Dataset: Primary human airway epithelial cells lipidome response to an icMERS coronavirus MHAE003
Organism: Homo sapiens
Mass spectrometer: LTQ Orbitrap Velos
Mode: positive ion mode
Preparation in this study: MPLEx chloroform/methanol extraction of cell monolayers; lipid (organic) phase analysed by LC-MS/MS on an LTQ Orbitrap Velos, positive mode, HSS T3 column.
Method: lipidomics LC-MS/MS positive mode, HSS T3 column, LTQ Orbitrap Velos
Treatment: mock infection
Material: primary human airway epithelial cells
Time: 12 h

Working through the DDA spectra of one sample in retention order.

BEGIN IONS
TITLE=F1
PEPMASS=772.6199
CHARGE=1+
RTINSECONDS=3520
184.1129 100 C13H14N+
630.8389 5
631.8074 25
END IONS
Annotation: The ion is C44H87NO7P+. Confidence 0.92.

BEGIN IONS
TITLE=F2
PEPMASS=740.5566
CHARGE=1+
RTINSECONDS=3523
93.0699 6 C7H9+
95.0856 10 C7H11+
107.0855 4
109.1012 6 C8H13+
121.1012 5 C9H13+
133.1010 2
135.1167 4 C10H15+
149.1322 3
266.2839 12 C18H36N+
363.2891 5 C23H39O3+
364.2607 18
377.3046 100 C24H41O3+
391.3206 6 C25H43O3+
END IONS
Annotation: The ion is C42H79NO7P+. Confidence 0.99.

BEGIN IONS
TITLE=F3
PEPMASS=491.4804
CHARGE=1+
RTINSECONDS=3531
95.0857 70 C7H11+
97.1013 33 C7H13+
109.0649 15 C7H9O+
109.1013 100 C8H13+
111.0807 15 C7H11O+
111.1170 24 C8H15+
113.0598 88 C6H9O2+
121.1012 14 C9H13+
123.0805 27 C8H11O+
123.1169 90 C9H15+
127.0754 23 C7H11O2+
135.1169 13 C10H15+
137.0960 30 C9H13O+
137.1324 65 C10H17+
141.0910 20 C8H13O2+
151.1117 24 C10H15O+
151.1481 54 C11H19+
155.1067 32 C9H15O2+
165.1276 15 C11H17O+
165.1639 22 C12H21+
179.1430 22 C12H19O+
179.1798 16 C13H23+
END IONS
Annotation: Ion formula probably C33H63O2+. Confidence 0.79.

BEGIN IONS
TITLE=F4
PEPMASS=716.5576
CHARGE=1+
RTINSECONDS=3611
93.0699 8 C7H9+
95.0856 25 C7H11+
97.0648 5 C6H9O+
97.1012 17 C7H13+
107.0856 8 C8H11+
109.1012 16 C8H13+
111.1168 8 C8H15+
121.1011 20 C9H13+
123.1168 8 C9H15+
135.1168 18 C10H15+
149.1323 9 C11H17+
163.1482 4 C12H19+
184.0732 27 C5H15NO4P+
265.2524 5 C18H33O+
266.2841 10 C18H36N+
280.2996 28 C19H38N+
294.3152 8 C20H40N+
325.2734 28 C20H37O3+
339.2893 100 C21H39O3+
353.3047 34 C22H41O3+
364.2612 5
378.2768 15
END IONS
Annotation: C40H79NO7P+; most likely C40H78NO7P as [M+H]+. No structure assigned. Confidence 0.97.

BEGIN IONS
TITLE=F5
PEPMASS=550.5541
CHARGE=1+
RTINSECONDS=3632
95.0856 7 C7H11+
97.1012 3 C7H13+
109.1012 5 C8H13+
111.1169 1
123.1169 2
266.2841 16 C18H36N+
284.2947 63 C18H38NO+
308.2946 1
532.5442 10 C36H70NO+ loss of H2O
550.5542 100 C36H72NO2+ precursor
END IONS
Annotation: The ion is C36H72NO2+. Confidence 1.00.

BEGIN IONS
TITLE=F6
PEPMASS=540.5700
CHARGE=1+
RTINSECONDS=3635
95.0855 1 C7H11+
97.1012 1 C7H13+
109.1011 1
183.1740 1 C12H23O+
184.1770 1
239.2366 5 C16H31O+
240.2400 5
241.2432 1
254.2835 1
267.2679 4 C18H35O+
268.2996 20 C18H38N+
269.2746 1
270.2789 3 C17H36NO+
272.2945 5 C17H38NO+
284.2946 1 C18H38NO+
296.3308 21 C20H42N+
298.3103 3 C19H40NO+
300.3256 6 C19H42NO+
312.3266 1 C20H42NO+
504.5501 2 C35H70N+ loss of 2 H2O
522.5599 6 C35H72NO+ loss of H2O
540.5707 100 C35H74NO2+ precursor
END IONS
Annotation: C35H74NO2+; most likely C35H73NO2 as [M+H]+. No structure assigned. Confidence 0.74.

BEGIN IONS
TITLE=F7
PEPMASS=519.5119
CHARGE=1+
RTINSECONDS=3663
95.0856 72 C7H11+
97.1013 44 C7H13+
109.1013 100 C8H13+
111.1169 40 C8H15+
113.0598 21 C6H9O2+
121.1011 14 C9H13+
123.1169 79 C9H15+
125.1325 13 C9H17+
135.1166 14 C10H15+
137.0960 14 C9H13O+
137.1325 83 C10H17+
141.0910 15 C8H13O2+
151.1481 42 C11H19+
155.1066 12 C9H15O2+
165.1274 18 C11H17O+
165.1637 30 C12H21+
179.1432 15 C12H19O+
179.1794 25 C13H23+
183.1380 34 C11H19O2+
207.1741 14 C14H23O+
501.5024 15 C35H65O+ loss of H2O
519.5110 24 C35H67O2+ precursor
END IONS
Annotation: C35H67O2+; most likely C35H66O2 as [M+H]+. No structure assigned. Confidence 0.81.
Chance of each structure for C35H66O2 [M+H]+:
CCCCCCCCCCCCCCCCCCCCCCCCCCCCCCC1=CC(C)OC1=O (in silico) (0.12)
not listed (0.88)

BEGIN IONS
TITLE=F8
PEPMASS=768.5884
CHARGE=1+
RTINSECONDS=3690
91.0543 3
93.0699 8 C7H9+
95.0856 16 C7H11+
105.0700 3
107.0856 7 C8H11+
109.1012 9 C8H13+
119.0856 3
121.1012 8 C9H13+
123.1169 4
131.0857 3
133.1013 3
135.1168 6 C10H15+
149.1325 3
184.0732 14 C5H15NO4P+
280.2996 10 C19H38N+
294.3151 9 C20H40N+
363.2894 4 C23H39O3+
377.3050 92 C24H41O3+
378.2769 17
391.3208 100 C25H43O3+
392.2924 15
405.3363 5 C26H45O3+
END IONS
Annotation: The ion is C44H83NO7P+. Class: Glycerophospholipids. Confidence 0.98.

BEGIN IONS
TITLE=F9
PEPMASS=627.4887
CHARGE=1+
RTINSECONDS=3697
459.3021 9 C28H44O3P+
515.3641 100 C32H52O3P+
571.4271 55 C36H60O3P+ loss of C4H8
627.4878 20 C40H68O3P+ precursor
END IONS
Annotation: C40H68O3P+; most likely C40H67O3P as [M+H]+. No structure assigned. Class: Benzene and substituted derivatives. Confidence 0.97.

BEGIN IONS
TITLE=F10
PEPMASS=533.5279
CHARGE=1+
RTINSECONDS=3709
95.0856 71 C7H11+
97.1013 34 C7H13+
107.0856 12 C8H11+
109.0649 19 C7H9O+
109.1013 100 C8H13+
111.0806 14 C7H11O+
111.1170 24 C8H15+
113.0598 73 C6H9O2+
121.1011 17 C9H13+
123.0806 26 C8H11O+
123.1169 83 C9H15+
127.0753 19 C7H11O2+
137.0961 29 C9H13O+
137.1324 60 C10H17+
141.0912 13 C8H13O2+
151.1120 19 C10H15O+
151.1481 39 C11H19+
155.1068 22 C9H15O2+
165.1275 15 C11H17O+
165.1637 19 C12H21+
179.1429 16 C12H19O+
533.5320 19 C36H69O2+ precursor
END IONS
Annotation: The ion is C36H69O2+. Confidence 0.93.

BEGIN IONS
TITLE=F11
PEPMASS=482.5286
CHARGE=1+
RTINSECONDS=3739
170.1906 1 C11H24N+
198.2217 1 C13H28N+
212.2373 1 C14H30N+
226.2529 10 C15H32N+
230.2476 1 C14H32NO+
240.2687 2 C16H34N+
254.2843 12 C17H36N+
258.2793 1 C16H36NO+
268.3001 11 C18H38N+
272.2951 1 C17H38NO+
282.3159 3 C19H40N+
296.3313 11 C20H42N+
300.3260 2 C19H42NO+
324.3625 1 C22H46N+
352.3932 1 C24H50N+
356.3885 1 C23H50NO+
464.5195 9 C32H66N+ loss of H2O
482.5295 100 C32H68NO+ precursor
END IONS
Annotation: C32H68NO+; most likely C32H67NO as [M+H]+. No structure assigned. Confidence 0.95.
Chance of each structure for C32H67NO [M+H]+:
CCCCCCCCCCCCCCCCCC[NH+]([O-])CCCCCCCCCCCCCC (in silico) (0.07)
N,N-dihexadecylhydroxylamine, CCCCCCCCCCCCCCCCN(O)CCCCCCCCCCCCCCCC (0.06)
not listed (0.87)

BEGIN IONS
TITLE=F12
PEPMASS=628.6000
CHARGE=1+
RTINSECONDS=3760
250.2528 2
252.2684 10 C17H34N+
262.2530 17 C18H32N+
264.2685 100 C18H34N+
280.2634 3
282.2791 19 C18H36NO+
610.5918 5 C42H76NO+ loss of H2O
628.6022 10 C42H78NO2+ precursor
END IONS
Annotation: Level 3: Cer 18:1;O2/24:2 | C42H79NO3 | [M+H-H2O]+. Double-bond positions are not determined.

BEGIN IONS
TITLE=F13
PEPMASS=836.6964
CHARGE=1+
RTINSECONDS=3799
95.0856 3
109.1013 2
146.9817 3
184.0733 5
252.2685 20 C17H34N+
264.2686 100 C18H34N+
266.2841 2
280.2999 8 C19H38N+
282.2790 10 C18H36NO+
292.3000 43 C20H38N+
310.3103 4 C20H40NO+
644.6330 3
653.6061 7 C41H81O5+
656.6341 12 C44H82NO2+
658.6496 9 C44H84NO2+
674.6458 2
777.5961 2
END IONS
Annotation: Lipid: HexCer 44:3;O2 (C50H93NO8, [M+H]+).

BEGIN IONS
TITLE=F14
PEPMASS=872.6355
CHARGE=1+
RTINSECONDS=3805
95.0854 15 C7H11+
97.1011 6 C7H13+
106.9238 3
109.1010 8 C8H13+
111.1162 4 C8H15+
121.1014 4 C9H13+
123.1165 6 C9H15+
125.0003 6 C2H6O4P+
135.1171 6 C10H15+
149.1322 4
173.0200 3
184.0731 100 C5H15NO4P+
185.0768 12
186.0768 12
223.8504 4
268.0174 3
311.2950 5 C20H39O2+
349.3513 3
435.9303 3
637.9509 4
651.5876 4
687.6225 11
END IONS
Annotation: C48H91NO10P+; most likely C48H90NO10P as [M+H]+. No structure assigned. Confidence 0.96.

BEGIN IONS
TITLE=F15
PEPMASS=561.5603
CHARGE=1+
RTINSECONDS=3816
95.0857 69 C7H11+
97.1013 58 C7H13+
109.1013 100 C8H13+
111.1170 46 C8H15+
113.0599 22 C6H9O2+
121.1012 15 C9H13+
123.1170 92 C9H15+
125.1324 21 C9H17+
135.1168 15 C10H15+
137.0962 17 C9H13O+
137.1325 73 C10H17+
141.0910 16 C8H13O2+
149.1326 15 C11H17+
151.1482 37 C11H19+
155.1067 22 C9H15O2+
163.1483 14 C12H19+
165.1275 16 C11H17O+
165.1638 30 C12H21+
179.1796 20 C13H23+
183.1377 27 C11H19O2+
523.5645 16
543.5506 21 C38H71O+ loss of H2O
END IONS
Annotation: Ion formula probably C38H73O2+. Confidence 0.78.

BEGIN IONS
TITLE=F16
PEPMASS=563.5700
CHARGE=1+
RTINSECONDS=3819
95.0856 43 C7H11+
97.1012 50 C7H13+
107.0856 17 C8H11+
109.1012 100 C8H13+
111.1169 33 C8H15+
121.1012 26 C9H13+
123.1169 58 C9H15+
125.0960 29 C8H13O+
125.1325 16 C9H17+
135.1170 17 C10H15+
137.1325 27 C10H17+
149.1324 50 C11H17+
151.1482 33 C11H19+
155.1177 16
165.1637 11 C12H21+
191.1797 12 C14H23+
282.3156 13
284.3310 15
340.3940 11
507.4326 46
545.5626 12 C38H73O+ loss of H2O
563.5773 37 C38H75O2+ precursor
END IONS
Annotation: C38H75O2+; most likely C38H74O2 as [M+H]+. No structure assigned. Confidence 0.93.

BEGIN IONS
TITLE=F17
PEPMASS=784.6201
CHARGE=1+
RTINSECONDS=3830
95.0856 9 C7H11+
97.1012 6 C7H13+
109.1012 7 C8H13+
111.1168 2
121.1011 5 C9H13+
123.1169 5 C9H15+
135.1168 5 C10H15+
149.1323 3
184.0732 17 C5H15NO4P+
266.2843 3
292.2998 6 C20H38N+
294.3153 6 C20H40N+
319.2990 2
321.3141 4
339.2894 10 C21H39O3+
364.2608 7
367.3210 3
390.2767 15
392.2926 10
393.3361 68 C25H45O3+
395.3518 100 C25H47O3+
421.3673 40 C27H49O3+
END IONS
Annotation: The ion is C45H87NO7P+. Confidence 1.00.

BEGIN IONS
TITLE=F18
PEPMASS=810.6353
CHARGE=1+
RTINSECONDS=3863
91.0542 7 C7H7+
93.0699 18 C7H9+
95.0856 63 C7H11+
97.1012 19 C7H13+
107.0855 16 C8H11+
109.1011 31 C8H13+
121.1010 24 C9H13+
123.1169 16 C9H15+
131.0856 7 C10H11+
133.1009 8 C10H13+
135.1168 17 C10H15+
137.1324 10 C10H17+
146.9816 18
147.1170 7 C11H15+
149.1319 8 C11H17+
184.0730 100 C5H15NO4P+
207.9976 15
292.2990 16 C20H38N+
294.3148 43 C20H40N+
392.2924 22
419.3515 97 C27H47O3+
421.3670 48 C27H49O3+
END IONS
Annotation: C47H89NO7P+; most likely C47H88NO7P as [M+H]+. No structure assigned. Confidence 0.95.

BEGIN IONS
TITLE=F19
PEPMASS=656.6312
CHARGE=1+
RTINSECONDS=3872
252.2684 12 C17H34N+
264.2685 100 C18H34N+
282.2791 21 C18H36NO+
290.2841 10 C20H36N+
292.2998 16 C20H38N+
310.3105 3
638.6236 3
656.6314 4 C44H82NO2+ precursor
END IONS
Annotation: Lipid: Cer 18:1;O2/26:2 (C44H83NO3, [M+H-H2O]+).

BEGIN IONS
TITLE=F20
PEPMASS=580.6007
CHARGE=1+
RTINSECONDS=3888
95.0856 48 C7H11+
97.1013 31 C7H13+
109.1012 48 C8H13+
111.1166 22 C8H15+
121.1012 15 C9H13+
123.1168 62 C9H15+
137.1324 16 C10H17+
149.1325 24 C11H17+
225.2200 30 C15H29O+
243.1733 15
256.2623 22 C16H34NO+
257.2680 16
267.2679 16 C18H35O+
284.2952 36 C18H38NO+
285.2975 33
312.3260 43 C20H42NO+
313.3269 18
323.3296 26 C22H43O+
506.5634 33 C35H72N+ loss of C3H6O2
534.5598 26 C36H72NO+ loss of C2H6O
550.5893 15 C37H76NO+ loss of CH2O
562.5889 100 C38H76NO+ loss of H2O
END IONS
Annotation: C38H78NO2+; most likely C38H77NO2 as [M+H]+. No structure assigned. Confidence 0.91.

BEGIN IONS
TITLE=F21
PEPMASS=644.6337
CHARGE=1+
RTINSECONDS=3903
252.2686 13 C17H34N+
264.2686 100 C18H34N+
278.2841 9 C19H36N+
280.2995 2
282.2792 21 C18H36NO+
292.2999 15 C20H38N+
310.3105 3
626.6235 3
644.6285 3 C43H82NO2+ precursor
END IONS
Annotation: Fragments are those of a ceramide. Mass fits Cer 18:1;O2/25:1, C43H83NO3, as [M+H-H2O]+. Double-bond positions are not determined.

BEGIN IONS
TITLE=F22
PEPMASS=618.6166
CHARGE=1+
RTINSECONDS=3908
252.2685 18 C17H34N+
264.2686 100 C18H34N+
278.2842 2
282.2792 21 C18H36NO+
354.3731 3
600.6085 2
618.6166 3 C41H80NO2+ precursor
END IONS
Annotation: ceramide; Cer 18:1;O2/23:0; C41H81NO3; [M+H-H2O]+.

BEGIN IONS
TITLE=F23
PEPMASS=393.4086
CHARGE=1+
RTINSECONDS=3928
95.0856 28 C7H11+
97.1012 13 C7H13+
99.0803 1
99.1168 1
109.1012 21 C8H13+
111.1169 8 C8H15+
123.1168 12 C9H15+
125.1324 3 C9H17+
137.1323 6 C10H17+
151.1480 2 C11H19+
165.1635 1 C12H21+
294.3152 4
295.3184 2
305.3198 2 C22H41+ loss of C5H12O
323.3307 3 C22H43O+ loss of C5H10
375.3982 9 C27H51+ loss of H2O
393.4088 100 C27H53O+ precursor
END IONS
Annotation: C27H53O+; most likely C27H52O as [M+H]+. No structure assigned. Confidence 0.86.
Chance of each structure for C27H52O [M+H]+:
heptacos-18-en-2-one, CCCCCCCCC=CCCCCCCCCCCCCCCCC(C)=O (0.09)
CCCCCCCCC=CCCCCCCCCCCCC(=O)CCCCC (in silico) (0.04)
heptacos-18-en-10-one, CCCCCCCCC=CCCCCCCCC(=O)CCCCCCCCC (0.03)
CCCCCCCCC=CCCCCCCCCCCCCCC(=O)CCC (in silico) (0.03)
not listed (0.81)

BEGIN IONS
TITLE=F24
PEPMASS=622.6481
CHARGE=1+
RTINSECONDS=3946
95.0856 1
109.1009 1
265.2521 2 C18H33O+
267.2681 21 C18H35O+
285.2975 1
295.2993 2 C20H39O+
296.3313 2 C20H42N+
300.3258 2 C19H42NO+
310.3096 1
323.3307 42 C22H43O+
352.3928 2 C24H50N+
354.3717 1
355.3763 2
356.3884 2 C23H50NO+
366.3728 1
592.6393 1
604.6389 6 C41H82NO+ loss of H2O
622.6486 100 C41H84NO2+ precursor
END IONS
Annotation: Ion formula probably C41H84NO2+. Confidence 0.86.

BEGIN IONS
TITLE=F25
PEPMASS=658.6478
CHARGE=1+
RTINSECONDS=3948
252.2684 4
264.2687 34 C18H34N+
280.2999 12 C19H38N+
282.2793 7 C18H36NO+
292.3000 100 C20H38N+
310.3106 20 C20H40NO+
640.6395 3
658.6502 4 C44H84NO2+ precursor
END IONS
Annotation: Lipid: Cer 44:2;O2 (C44H85NO3, [M+H-H2O]+). Sum composition; the individual chains are not resolved.
